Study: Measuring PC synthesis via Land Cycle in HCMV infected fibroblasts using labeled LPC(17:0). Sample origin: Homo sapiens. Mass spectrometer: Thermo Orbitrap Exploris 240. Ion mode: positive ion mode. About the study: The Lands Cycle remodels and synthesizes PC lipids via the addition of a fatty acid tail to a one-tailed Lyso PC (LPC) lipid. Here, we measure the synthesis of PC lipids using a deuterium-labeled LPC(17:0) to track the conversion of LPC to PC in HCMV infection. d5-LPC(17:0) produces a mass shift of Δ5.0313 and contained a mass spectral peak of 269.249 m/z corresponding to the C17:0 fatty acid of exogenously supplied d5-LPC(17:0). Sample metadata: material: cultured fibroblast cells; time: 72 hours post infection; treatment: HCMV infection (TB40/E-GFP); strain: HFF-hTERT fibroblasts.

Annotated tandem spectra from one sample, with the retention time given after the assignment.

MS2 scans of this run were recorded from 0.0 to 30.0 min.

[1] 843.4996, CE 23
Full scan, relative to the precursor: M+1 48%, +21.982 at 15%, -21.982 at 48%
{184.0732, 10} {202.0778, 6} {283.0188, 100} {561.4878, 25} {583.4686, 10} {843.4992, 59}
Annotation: Assigned ions: 561.4878 C36H65O4+, 283.0188 C6H13NaO9P+. C42H77NaO13P+; most likely C42H77O13P as [M+Na]+. No structure assigned. Class: Glycerophospholipids. (p = 0.91). Eluted at 371 s.

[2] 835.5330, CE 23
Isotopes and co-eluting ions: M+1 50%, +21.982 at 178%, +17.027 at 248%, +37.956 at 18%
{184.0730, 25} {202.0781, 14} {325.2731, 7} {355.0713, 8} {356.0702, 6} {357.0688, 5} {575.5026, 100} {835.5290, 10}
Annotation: C43H80O13P+; most likely C43H79O13P as [M+H]+. No structure assigned. Class: Glycerophospholipids. (p = 0.95). Eluted at 379 s.

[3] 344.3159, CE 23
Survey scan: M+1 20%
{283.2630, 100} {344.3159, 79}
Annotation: Composition C20H42NO3+; not identified further. Class: Fatty Acyls. (p = 1.00). Eluted at 290 s.

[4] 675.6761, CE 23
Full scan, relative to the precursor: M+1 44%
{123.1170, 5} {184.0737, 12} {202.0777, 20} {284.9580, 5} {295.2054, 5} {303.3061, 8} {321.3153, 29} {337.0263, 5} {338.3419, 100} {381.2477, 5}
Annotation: Composition C44H87N2O2+; not identified further. (p = 0.98). Eluted at 363 s.

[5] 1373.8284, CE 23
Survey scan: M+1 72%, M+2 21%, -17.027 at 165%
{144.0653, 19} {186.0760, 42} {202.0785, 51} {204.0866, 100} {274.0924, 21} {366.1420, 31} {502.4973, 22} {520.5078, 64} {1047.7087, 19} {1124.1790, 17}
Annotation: Composition C65H121N4O26+; not identified further. This ion alone may not settle the call. (p = 0.96). Eluted at 357 s.

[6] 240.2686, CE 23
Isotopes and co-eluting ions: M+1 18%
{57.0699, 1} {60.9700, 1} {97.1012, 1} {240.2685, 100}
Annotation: Fragments: 97.1012 C7H13+, 57.0699 C4H9+. Composition C16H34N+; not identified further. (p = 0.97). Eluted at 346 s.

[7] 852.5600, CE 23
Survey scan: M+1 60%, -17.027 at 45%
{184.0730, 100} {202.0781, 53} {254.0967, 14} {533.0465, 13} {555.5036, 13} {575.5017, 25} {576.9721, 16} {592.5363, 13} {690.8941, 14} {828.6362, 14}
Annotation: Composition C43H83NO13P+; not identified further. Class: Glycerophospholipids. This ion alone may not settle the call. (p = 0.92). Eluted at 379 s.

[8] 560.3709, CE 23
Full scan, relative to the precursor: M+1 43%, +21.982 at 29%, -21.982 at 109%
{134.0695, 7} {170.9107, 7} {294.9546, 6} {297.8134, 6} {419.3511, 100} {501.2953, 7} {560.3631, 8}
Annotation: LPE 24:3, C29H54NO7P, [M+H]+; lysophosphatidylethanolamine by its class-specific fragments. Eluted at 327 s.

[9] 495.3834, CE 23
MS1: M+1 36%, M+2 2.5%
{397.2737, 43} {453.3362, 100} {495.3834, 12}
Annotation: Tentative composition C33H51O3+. (p = 0.77). Eluted at 324 s.

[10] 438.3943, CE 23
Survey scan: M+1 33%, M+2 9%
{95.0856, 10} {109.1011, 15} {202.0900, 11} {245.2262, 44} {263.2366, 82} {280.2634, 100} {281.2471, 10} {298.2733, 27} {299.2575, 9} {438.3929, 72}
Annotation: C27H52NO3+; most likely C27H51NO3 as [M+H]+. No structure assigned. (p = 0.72). Eluted at 314 s.

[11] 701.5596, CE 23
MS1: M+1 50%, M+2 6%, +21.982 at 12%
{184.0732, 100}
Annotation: [M+H]+ of SM 34:2;O2, C39H77N2O6P. (p = 0.91). Eluted at 387 s.

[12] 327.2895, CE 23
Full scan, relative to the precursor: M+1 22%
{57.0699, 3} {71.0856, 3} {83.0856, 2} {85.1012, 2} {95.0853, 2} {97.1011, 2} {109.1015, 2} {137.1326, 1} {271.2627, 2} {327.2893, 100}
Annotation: [M+H-H2O]+ of MG 17:0, C20H40O4. (p = 0.91). Eluted at 325 s.

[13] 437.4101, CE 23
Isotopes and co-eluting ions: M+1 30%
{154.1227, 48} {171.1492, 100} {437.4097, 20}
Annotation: Composition C27H53N2O2+; not identified further. (p = 0.92). Eluted at 330 s.

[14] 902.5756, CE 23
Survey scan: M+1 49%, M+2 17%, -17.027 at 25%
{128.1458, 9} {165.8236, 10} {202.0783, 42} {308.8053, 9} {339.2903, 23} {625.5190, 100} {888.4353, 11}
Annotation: Composition C47H85NO13P+; not identified further. Class: Glycerophospholipids. This ion alone may not settle the call. (p = 0.96). Eluted at 386 s.

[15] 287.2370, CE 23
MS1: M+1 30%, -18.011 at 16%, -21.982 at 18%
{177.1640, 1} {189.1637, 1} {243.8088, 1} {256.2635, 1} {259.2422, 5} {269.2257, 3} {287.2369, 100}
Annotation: Composition C20H31O+; not identified further. (p = 0.99). Eluted at 304 s.

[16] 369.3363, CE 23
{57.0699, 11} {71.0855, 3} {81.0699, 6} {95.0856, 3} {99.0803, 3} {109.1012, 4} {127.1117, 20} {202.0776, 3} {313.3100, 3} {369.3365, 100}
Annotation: Composition C23H45O3+; not identified further. (p = 0.99). Eluted at 363 s.

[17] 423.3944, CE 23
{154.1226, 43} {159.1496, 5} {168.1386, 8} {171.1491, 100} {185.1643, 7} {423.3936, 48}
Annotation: Composition C26H51N2O2+; not identified further. (p = 0.95). Eluted at 315 s.

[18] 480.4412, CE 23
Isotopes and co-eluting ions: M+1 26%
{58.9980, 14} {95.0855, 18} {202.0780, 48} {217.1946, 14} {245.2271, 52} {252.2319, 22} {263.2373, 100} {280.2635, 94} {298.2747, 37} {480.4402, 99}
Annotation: Main product ions: 298.2747 C18H36NO2+, 280.2635 C18H34NO+, 263.2373 C18H31O+, 245.2271 C18H29+. Composition C30H58NO3+; not identified further. (p = 0.94). Eluted at 350 s.

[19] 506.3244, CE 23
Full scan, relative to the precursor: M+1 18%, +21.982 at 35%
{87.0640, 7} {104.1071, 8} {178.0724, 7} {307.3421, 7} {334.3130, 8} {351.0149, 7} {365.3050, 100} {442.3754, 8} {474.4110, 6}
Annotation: Level 3: LPE 20:2 | C25H48NO7P | [M+H]+. Double-bond position and branching are not determined. Eluted at 295 s.

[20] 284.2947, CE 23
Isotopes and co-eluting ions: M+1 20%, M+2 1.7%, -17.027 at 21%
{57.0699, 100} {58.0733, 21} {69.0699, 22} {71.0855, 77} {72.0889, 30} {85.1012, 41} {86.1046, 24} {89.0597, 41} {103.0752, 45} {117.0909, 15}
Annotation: Peaks explained: 85.1012 C6H13+, 71.0855 C5H11+, 69.0699 C5H9+, 57.0699 C4H9+. Composition C18H38NO+; not identified further. (p = 0.97). Eluted at 340 s.

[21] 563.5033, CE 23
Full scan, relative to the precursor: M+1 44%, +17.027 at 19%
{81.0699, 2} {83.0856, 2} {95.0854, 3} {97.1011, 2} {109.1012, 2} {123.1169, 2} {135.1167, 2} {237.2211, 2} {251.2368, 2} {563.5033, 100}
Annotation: Composition C36H67O4+; not identified further. Class: Glycerolipids. (p = 1.00). Eluted at 385 s.

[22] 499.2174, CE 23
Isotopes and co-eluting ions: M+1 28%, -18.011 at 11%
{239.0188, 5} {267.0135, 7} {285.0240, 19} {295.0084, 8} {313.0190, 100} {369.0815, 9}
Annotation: The ion is best explained as C24H35O11+. Eluted at 292 s.

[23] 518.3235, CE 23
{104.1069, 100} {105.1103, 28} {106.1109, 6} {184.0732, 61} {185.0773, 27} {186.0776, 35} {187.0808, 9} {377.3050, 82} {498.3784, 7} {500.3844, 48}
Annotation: Fragment formulas: 377.3050 C24H41O3+, 184.0732 C5H15NO4P+, 104.1069 C5H14NO+. Composition C26H49NO7P+; not identified further. Class: Glycerophospholipids. (p = 1.00). Eluted at 295 s.

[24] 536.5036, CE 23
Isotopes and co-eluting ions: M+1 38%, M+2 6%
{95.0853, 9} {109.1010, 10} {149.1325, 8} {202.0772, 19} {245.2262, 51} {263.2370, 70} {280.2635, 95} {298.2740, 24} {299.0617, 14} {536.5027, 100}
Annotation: Main product ions: 280.2635 C18H34NO+, 263.2370 C18H31O+, 245.2262 C18H29+. Composition C34H66NO3+; not identified further. (p = 0.99). Eluted at 387 s.

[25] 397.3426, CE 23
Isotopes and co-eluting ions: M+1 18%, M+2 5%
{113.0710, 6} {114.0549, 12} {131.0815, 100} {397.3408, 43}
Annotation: C23H45N2O3+; most likely C23H44N2O3 as [M+H]+. No structure assigned. (p = 0.78). Eluted at 321 s.
Possible structures for C23H44N2O3 [M+H]+ (probability): CCCCCCCCCCCCCCCCCC(=O)NCCN1CCOC1=O (in silico) 16%; something else 84%

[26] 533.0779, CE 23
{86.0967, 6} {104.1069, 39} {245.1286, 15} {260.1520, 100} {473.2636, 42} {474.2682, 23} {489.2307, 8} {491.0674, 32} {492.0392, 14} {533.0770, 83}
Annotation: Fragment formulas: 491.0674 C19H20BrN6O5+, 245.1286 C14H17N2O2+, 104.1069 C5H14NO+, 86.0967 C5H12N+. C21H22BrN6O6+; most likely C21H21BrN6O6 as [M+H]+. No structure assigned. Class: Benzene and substituted derivatives. (p = 0.91). Eluted at 294 s.
Possible structures for C21H21BrN6O6 [M+H]+ (probability): C=CCN(CC=C)c1cc(NC(C)=O)c(N=Nc2c(Br)cc([N+](=O)[O-])cc2[N+](=O)[O-])cc1OC 50%; something else 50%

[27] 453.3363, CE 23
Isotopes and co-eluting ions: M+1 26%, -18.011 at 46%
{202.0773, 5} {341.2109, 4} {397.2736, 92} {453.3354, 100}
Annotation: Fragment formulas: 397.2736 C26H37O3+, 341.2109 C22H29O3+. Composition C30H45O3+; not identified further. (p = 0.99). Eluted at 353 s.

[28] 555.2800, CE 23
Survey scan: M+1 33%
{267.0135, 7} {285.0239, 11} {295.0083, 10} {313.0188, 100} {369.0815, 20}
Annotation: Tentative composition C28H43O11+. (p = 0.50). Eluted at 340 s.

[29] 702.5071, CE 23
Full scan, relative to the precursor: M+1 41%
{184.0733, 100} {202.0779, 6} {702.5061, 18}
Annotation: [M+H]+ of PC 30:2, C38H72NO8P (rule-based lipid annotation). Eluted at 384 s.

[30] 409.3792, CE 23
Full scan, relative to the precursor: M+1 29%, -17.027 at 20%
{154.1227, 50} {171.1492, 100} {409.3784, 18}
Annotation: Tentative composition C25H49N2O2+. (p = 0.83). Eluted at 303 s.

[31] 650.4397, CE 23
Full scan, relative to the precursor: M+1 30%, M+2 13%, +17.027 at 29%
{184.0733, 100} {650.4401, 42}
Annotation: Composition C33H65NO9P+; not identified further. Class: Glycerophospholipids. (p = 1.00). Eluted at 290 s.

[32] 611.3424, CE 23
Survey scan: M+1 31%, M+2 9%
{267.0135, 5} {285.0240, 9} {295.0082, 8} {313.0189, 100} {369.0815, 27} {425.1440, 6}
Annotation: Level 4: C32H51O11+. Eluted at 339 s.

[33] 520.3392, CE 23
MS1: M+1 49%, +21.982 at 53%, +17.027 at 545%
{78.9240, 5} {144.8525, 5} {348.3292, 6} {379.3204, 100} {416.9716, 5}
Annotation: lysophosphatidylethanolamine; LPE 21:2; C26H50NO7P; [M+H]+. Eluted at 302 s.

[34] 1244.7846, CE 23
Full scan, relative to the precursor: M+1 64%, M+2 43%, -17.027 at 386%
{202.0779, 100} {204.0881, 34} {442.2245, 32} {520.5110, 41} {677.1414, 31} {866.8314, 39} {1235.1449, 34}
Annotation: Composition C60H114N3O23+; not identified further. This ion alone may not settle the call. (p = 0.96). Eluted at 373 s.

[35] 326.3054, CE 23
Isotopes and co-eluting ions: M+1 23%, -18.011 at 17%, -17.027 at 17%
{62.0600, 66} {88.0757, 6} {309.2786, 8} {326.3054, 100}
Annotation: NAE 18:1, C20H39NO2, [M+H]+; N-acylethanolamine by its class-specific fragments. Eluted at 305 s.
